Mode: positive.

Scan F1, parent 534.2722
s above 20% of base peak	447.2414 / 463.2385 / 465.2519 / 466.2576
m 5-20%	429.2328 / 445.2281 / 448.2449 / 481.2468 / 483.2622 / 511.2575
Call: Unknown. Retention 5.5 min.

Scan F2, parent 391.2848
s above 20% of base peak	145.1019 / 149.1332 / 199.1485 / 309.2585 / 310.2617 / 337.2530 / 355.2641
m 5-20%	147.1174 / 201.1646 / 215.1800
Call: [M+H]+, C24H38O4, CC(CCC(=O)O)C1CCC2C3CCC4CC(O)CCC4(C)C3CC(=O)C12C, 12-Ketolithocholic acid [level 2]. Retention 6.1 min.
Fragment ions: 145.1019 C11H13+ | 147.1174 C11H15+ | 149.1332 C11H17+ | 199.1485 C15H19+ loss of C9H20O4 | 201.1646 C15H21+ loss of C9H18O4 | 215.1800 C16H23+ loss of C8H16O4 | 309.2585 C23H33+ loss of CH6O4 | 337.2530 C24H33O+ loss of 3 H2O | 355.2641 C24H35O2+ loss of 2 H2O

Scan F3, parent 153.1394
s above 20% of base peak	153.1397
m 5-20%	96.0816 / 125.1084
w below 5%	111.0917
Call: Ion formula C9H17N2+; adduct and structure open. Class: Azepanes. (p = 1.00). Retention 11.0 min.
Fragment ions: 96.0816 C6H10N+ loss of C3H7N | 111.0917 C6H11N2+ loss of C3H6 | 125.1084 C7H13N2+ loss of C2H4 | 153.1397 precursor

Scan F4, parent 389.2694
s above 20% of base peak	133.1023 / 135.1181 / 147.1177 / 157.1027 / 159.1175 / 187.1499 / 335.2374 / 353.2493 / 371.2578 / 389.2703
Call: Ion formula C24H37O4+; adduct and structure open. (p = 1.00). Retention 5.6 min.
Fragment ions: 133.1023 C10H13+ | 135.1181 C10H15+ | 147.1177 C11H15+ | 157.1027 C12H13+ | 159.1175 C12H15+ | 187.1499 C14H19+ | 335.2374 C24H31O+ loss of 3 H2O | 353.2493 C24H33O2+ loss of 2 H2O | 371.2578 C24H35O3+ loss of H2O | 389.2703 precursor

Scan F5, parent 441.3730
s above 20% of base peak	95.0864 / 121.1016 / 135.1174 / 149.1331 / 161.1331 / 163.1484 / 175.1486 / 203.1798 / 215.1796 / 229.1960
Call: [M+H]+, C30H48O2, CC1(C)C=CC2(C)CCC3(C)C(=CCC4C5(C)CCC(O)C(C)(CO)C5CCC43C)C2C1, Soyaspongenol C [level 2]. Retention 7.6 min.
Fragment ions: 95.0864 C7H11+ | 121.1016 C9H13+ | 135.1174 C10H15+ | 149.1331 C11H17+ | 161.1331 C12H17+ | 163.1484 C12H19+ | 175.1486 C13H19+ | 203.1798 C15H23+ | 215.1796 C16H23+ | 229.1960 C17H25+

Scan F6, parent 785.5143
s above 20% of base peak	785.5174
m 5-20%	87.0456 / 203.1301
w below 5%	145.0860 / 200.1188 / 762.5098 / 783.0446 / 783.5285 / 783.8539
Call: Unassigned. Retention 10.1 min.

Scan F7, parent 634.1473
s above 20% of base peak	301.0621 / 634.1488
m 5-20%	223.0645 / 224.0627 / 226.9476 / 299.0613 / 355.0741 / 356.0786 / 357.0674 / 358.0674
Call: No annotation. Retention 9.1 min.

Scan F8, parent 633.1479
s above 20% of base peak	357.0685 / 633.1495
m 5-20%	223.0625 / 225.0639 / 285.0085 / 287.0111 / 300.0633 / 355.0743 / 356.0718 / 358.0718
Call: No confident match or formula. Retention 9.1 min.

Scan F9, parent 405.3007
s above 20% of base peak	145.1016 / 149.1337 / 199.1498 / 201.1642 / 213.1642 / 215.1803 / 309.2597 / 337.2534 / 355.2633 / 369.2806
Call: Putatively methyl (3alpha)-3-hydroxy-12-oxocholan-24-oate (C25H40O4, [M+H]+): COC(=O)CCC(C)C1CCC2C3CCC4CC(O)CCC4(C)C3CC(=O)C12C Isomers are not excluded. Retention 7.0 min.
Fragment ions: 145.1016 C11H13+ | 149.1337 C11H17+ | 199.1498 C15H19+ | 201.1642 C15H21+ | 213.1642 C16H21+ loss of C9H20O4 | 215.1803 C16H23+ loss of C9H18O4 | 309.2597 C23H33+ loss of C2H8O4 | 337.2534 C24H33O+ loss of CH8O3 | 355.2633 C24H35O2+ loss of CH6O2 | 369.2806 C25H37O2+ loss of 2 H2O

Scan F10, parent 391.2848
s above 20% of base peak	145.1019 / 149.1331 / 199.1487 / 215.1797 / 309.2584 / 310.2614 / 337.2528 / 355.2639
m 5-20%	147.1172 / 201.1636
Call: 12-Ketolithocholic acid, C24H38O4, [M+H]+, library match (level 2). SMILES CC(CCC(=O)O)C1CCC2C3CCC4CC(O)CCC4(C)C3CC(=O)C12C Stereochemistry is not determined. (Lipids and lipid-like molecules / Steroids and steroid derivatives). Retention 6.0 min.
Fragment ions: 145.1019 C11H13+ | 147.1172 C11H15+ | 149.1331 C11H17+ | 199.1487 C15H19+ loss of C9H20O4 | 201.1636 C15H21+ loss of C9H18O4 | 215.1797 C16H23+ loss of C8H16O4 | 309.2584 C23H33+ loss of CH6O4 | 337.2528 C24H33O+ loss of 3 H2O | 355.2639 C24H35O2+ loss of 2 H2O

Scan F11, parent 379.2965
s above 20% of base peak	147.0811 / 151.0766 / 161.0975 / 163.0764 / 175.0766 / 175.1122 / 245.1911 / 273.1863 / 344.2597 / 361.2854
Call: Tentative composition C22H39N2O3+. (p = 0.54). Retention 5.3 min.
Fragment ions: 147.0811 C10H11O+ | 151.0766 C9H11O2+ | 161.0975 C11H13O+ | 163.0764 C10H11O2+ | 175.0766 C11H11O2+ | 175.1122 C12H15O+ | 245.1911 C17H25O+ loss of C5H14N2O2 | 344.2597 C22H34NO2+ loss of H2O + NH3 | 361.2854 C22H37N2O2+ loss of H2O

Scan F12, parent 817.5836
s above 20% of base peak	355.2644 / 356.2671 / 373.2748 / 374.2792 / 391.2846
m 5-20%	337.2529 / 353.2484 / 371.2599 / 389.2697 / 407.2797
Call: Ion formula C48H81O10+; adduct and structure open. Class: Steroids and steroid derivatives. (p = 1.00). Retention 5.5 min.
Possible structures for C24H40O5 [2M+H]+ (probability): cholic acid, CC(CCC(=O)O)C1CCC2C3C(O)CC4CC(O)CCC4(C)C3CC(O)C12C (0.30) | none of these (0.70)
Fragment ions: 337.2529 C24H33O+ | 353.2484 C24H33O2+ | 355.2644 C24H35O2+ | 371.2599 C24H35O3+ | 373.2748 C24H37O3+ | 389.2697 C24H37O4+ | 391.2846 C24H39O4+ | 407.2797 C24H39O5+

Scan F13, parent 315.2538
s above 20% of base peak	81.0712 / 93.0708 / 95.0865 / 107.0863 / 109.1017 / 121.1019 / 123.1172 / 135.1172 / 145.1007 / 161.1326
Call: Ion C18H35O4+, likely [M+H]+ of C18H34O4; structure open. (p = 0.89). Retention 6.0 min.
Possible structures for C18H34O4 [M+H]+ (probability): 18-hydroxy-(9,10)-epoxy-octadecanoate, O=C(O)CCCCCCCC1OC1CCCCCCCCO (0.11) | none of these (0.89)
Fragment ions: 81.0712 C6H9+ | 93.0708 C7H9+ | 95.0865 C7H11+ | 107.0863 C8H11+ | 109.1017 C8H13+ | 121.1019 C9H13+ loss of C9H22O4 | 123.1172 C9H15+ loss of C9H20O4 | 135.1172 C10H15+ loss of C8H20O4 | 145.1007 C11H13+ loss of C7H22O4 | 161.1326 C12H17+ loss of C6H18O4

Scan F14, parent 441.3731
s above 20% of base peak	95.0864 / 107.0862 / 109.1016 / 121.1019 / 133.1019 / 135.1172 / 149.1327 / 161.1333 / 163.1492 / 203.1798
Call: Ion formula C30H49O2+; adduct and structure open. Class: Prenol lipids. (p = 1.00). Retention 7.8 min.
Fragment ions: 95.0864 C7H11+ | 107.0862 C8H11+ | 109.1016 C8H13+ | 121.1019 C9H13+ | 133.1019 C10H13+ | 135.1172 C10H15+ | 149.1327 C11H17+ | 161.1333 C12H17+ | 163.1492 C12H19+ | 203.1798 C15H23+

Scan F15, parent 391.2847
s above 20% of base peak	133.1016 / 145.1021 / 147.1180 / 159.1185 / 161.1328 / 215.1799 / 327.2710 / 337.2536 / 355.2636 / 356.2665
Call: Ion C24H39O4+, likely [M+H]+ of C24H38O4; structure open. Class: Steroids and steroid derivatives. (p = 0.79). Retention 5.9 min.
Possible structures (probability): CC(CCC(=O)O)C1CCC2C3CC(=O)C4CC(O)CCC4(C)C3CCC12C as [M+H]+ (0.16) | 3beta,7beta-Dihydroxychol-5-en-24-oic Acid, CC(CCC(=O)O)C1CCC2C3C(O)C=C4CC(O)CCC4(C)C3CCC12C as [M+H]+ (0.06) | Muricholic acid, CC(CCC(=O)O)C1CCC2C3C(O)C(O)C4CC(O)CCC4(C)C3CCC12C as [M+H-H2O]+ (0.04) | 12alpha-hydroxy-3-oxo-5beta-cholan-24-oate, CC(CCC(=O)O)C1CCC2C3CCC4CC(=O)CCC4(C)C3CC(O)C12C as [M+H]+ (0.04) | none of these (0.70)
Fragment ions: 133.1016 C10H13+ | 145.1021 C11H13+ | 147.1180 C11H15+ | 159.1185 C12H15+ | 161.1328 C12H17+ | 215.1799 C16H23+ loss of C8H16O4 | 327.2710 C23H35O+ loss of CH2O2 + H2O | 337.2536 C24H33O+ loss of 3 H2O | 355.2636 C24H35O2+ loss of 2 H2O

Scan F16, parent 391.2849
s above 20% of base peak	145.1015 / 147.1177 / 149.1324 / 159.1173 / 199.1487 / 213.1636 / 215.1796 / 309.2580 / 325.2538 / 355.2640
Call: Putatively 12-Ketolithocholic acid (C24H38O4, [M+H]+): CC(CCC(=O)O)C1CCC2C3CCC4CC(O)CCC4(C)C3CC(=O)C12C. Retention 6.1 min.
Fragment ions: 145.1015 C11H13+ | 147.1177 C11H15+ | 149.1324 C11H17+ | 159.1173 C12H15+ | 199.1487 C15H19+ loss of C9H20O4 | 213.1636 C16H21+ loss of C8H18O4 | 215.1796 C16H23+ loss of C8H16O4 | 309.2580 C23H33+ loss of CH6O4 | 355.2640 C24H35O2+ loss of 2 H2O

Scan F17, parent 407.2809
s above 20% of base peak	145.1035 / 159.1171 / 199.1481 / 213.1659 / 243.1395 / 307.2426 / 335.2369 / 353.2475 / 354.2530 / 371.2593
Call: Tentative: 3-alpha-7-beta-12-keto (C24H38O5, [M+H]+), CC(CCC(=O)O)C1CCC2C3C(O)CC4CC(O)CCC4(C)C3CC(=O)C12C, or a close isomer. Compound class: Steroids and steroid derivatives. Retention 5.4 min.
Fragment ions: 159.1171 C12H15+ | 199.1481 C15H19+ | 213.1659 C16H21+ loss of C8H18O5 | 307.2426 C23H31+ loss of CH8O5 | 335.2369 C24H31O+ loss of H8O4 | 353.2475 C24H33O2+ loss of 3 H2O | 371.2593 C24H35O3+ loss of 2 H2O

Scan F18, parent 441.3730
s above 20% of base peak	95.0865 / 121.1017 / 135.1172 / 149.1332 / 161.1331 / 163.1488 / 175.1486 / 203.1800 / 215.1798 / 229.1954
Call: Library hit: Soyaspongenol C; C30H48O2; [M+H]+; CC1(C)C=CC2(C)CCC3(C)C(=CCC4C5(C)CCC(O)C(C)(CO)C5CCC43C)C2C1. Retention 7.6 min.
Fragment ions: 95.0865 C7H11+ | 121.1017 C9H13+ | 135.1172 C10H15+ | 149.1332 C11H17+ | 161.1331 C12H17+ | 163.1488 C12H19+ | 175.1486 C13H19+ | 203.1800 C15H23+ | 215.1798 C16H23+ | 229.1954 C17H25+

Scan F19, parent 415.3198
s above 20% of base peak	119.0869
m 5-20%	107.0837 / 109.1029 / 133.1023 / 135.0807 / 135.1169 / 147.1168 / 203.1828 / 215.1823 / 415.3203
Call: Ion formula C27H43O3+; adduct and structure open. (p = 0.97). Retention 6.3 min.
Fragment ions: 119.0869 C9H11+ | 133.1023 C10H13+ | 135.0807 C9H11O+ | 135.1169 C10H15+ | 147.1168 C11H15+ | 415.3203 precursor

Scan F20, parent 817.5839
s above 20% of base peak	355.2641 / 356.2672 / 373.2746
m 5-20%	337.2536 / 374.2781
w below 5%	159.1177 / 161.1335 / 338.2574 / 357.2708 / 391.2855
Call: Ion formula C48H81O10+; adduct and structure open. Class: Steroids and steroid derivatives. (p = 1.00). Retention 5.3 min.
Possible structures for C24H40O5 [2M+H]+ (probability): cholic acid, CC(CCC(=O)O)C1CCC2C3C(O)CC4CC(O)CCC4(C)C3CC(O)C12C (0.30) | none of these (0.70)
Fragment ions: 159.1177 C12H15+ | 337.2536 C24H33O+ | 355.2641 C24H35O2+ | 373.2746 C24H37O3+

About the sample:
Source: Mus musculus
Acquired on: maXis
Preparation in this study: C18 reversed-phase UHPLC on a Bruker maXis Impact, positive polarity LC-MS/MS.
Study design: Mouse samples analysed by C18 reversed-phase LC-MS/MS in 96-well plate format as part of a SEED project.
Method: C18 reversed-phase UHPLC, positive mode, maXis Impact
Dataset: SEED - select analysis files
Accession: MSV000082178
